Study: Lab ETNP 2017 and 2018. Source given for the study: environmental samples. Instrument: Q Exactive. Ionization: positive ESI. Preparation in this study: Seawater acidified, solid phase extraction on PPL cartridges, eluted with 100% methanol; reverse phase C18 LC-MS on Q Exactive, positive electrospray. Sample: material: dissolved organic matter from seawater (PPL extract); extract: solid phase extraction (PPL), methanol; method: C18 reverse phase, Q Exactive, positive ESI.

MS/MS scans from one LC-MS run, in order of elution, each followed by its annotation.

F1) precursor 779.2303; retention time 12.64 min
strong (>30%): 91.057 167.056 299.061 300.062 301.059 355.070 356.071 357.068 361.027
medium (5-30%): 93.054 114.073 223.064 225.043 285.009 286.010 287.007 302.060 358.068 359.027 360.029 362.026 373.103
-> Unknown.

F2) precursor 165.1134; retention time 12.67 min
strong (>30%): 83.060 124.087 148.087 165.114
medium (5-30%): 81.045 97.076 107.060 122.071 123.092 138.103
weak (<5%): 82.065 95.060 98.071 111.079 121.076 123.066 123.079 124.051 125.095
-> The ion is C8H13N4+.
Fragment ions: m/z 81.045 C4H5N2+ (loss of C4H8N2) | m/z 83.060 C4H7N2+ (loss of C4H6N2) | m/z 97.076 C5H9N2+ (loss of C3H4N2) | m/z 107.060 C6H7N2+ (loss of C2H6N2) | m/z 122.071 C6H8N3+ (loss of C2H5N) | m/z 123.092 C7H11N2+ (loss of CH2N2) | m/z 124.087 C6H10N3+ (loss of C2H3N) | m/z 138.103 C7H12N3+ (loss of HCN) | m/z 148.087 C8H10N3+ (loss of NH3) | m/z 165.114 C8H13N4+ (precursor)

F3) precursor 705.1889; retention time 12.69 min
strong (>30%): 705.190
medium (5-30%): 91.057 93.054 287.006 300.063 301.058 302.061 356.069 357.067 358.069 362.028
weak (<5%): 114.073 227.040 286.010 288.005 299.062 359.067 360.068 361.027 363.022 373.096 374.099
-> Unassigned.

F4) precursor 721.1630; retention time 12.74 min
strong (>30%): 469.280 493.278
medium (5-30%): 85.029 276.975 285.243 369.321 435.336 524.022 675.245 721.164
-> No annotation.

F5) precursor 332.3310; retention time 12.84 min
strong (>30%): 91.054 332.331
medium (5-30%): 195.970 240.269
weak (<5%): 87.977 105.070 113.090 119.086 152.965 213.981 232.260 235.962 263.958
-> Benzyl-dimethyl-tetradecylammonium, CCCCCCCCCCCCCC[N+](C)(C)Cc1ccccc1 or a close isomer (C23H42N, [M]+). Class: Benzene and substituted derivatives.
Fragment ions: m/z 91.054 C7H7+ | m/z 240.269 C16H34N+ (loss of C7H8) | m/z 332.331 C23H42N+ (precursor)
Possible structures for C23H42N [M]+ (probability): Benzyl-dimethyl-tetradecylammonium, CCCCCCCCCCCCCC[N+](C)(C)Cc1ccccc1 (0.99) | not listed (0.01)

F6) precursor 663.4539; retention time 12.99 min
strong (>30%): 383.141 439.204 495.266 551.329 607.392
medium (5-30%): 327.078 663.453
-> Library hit: Tris(2,4-di-tert-butylphenyl)phosphate; C42H63O4P; [M+H]+; CC(C)(C)c1ccc(OP(=O)(Oc2ccc(C(C)(C)C)cc2C(C)(C)C)Oc2ccc(C(C)(C)C)cc2C(C)(C)C)c(C(C)(C)C)c1.
Fragment ions: m/z 383.141 C22H24O4P+ | m/z 439.204 C26H32O4P+ | m/z 495.266 C30H40O4P+ (loss of C12H24) | m/z 551.329 C34H48O4P+ (loss of C8H16) | m/z 607.392 C38H56O4P+ (loss of C4H8) | m/z 663.453 C42H64O4P+ (precursor)
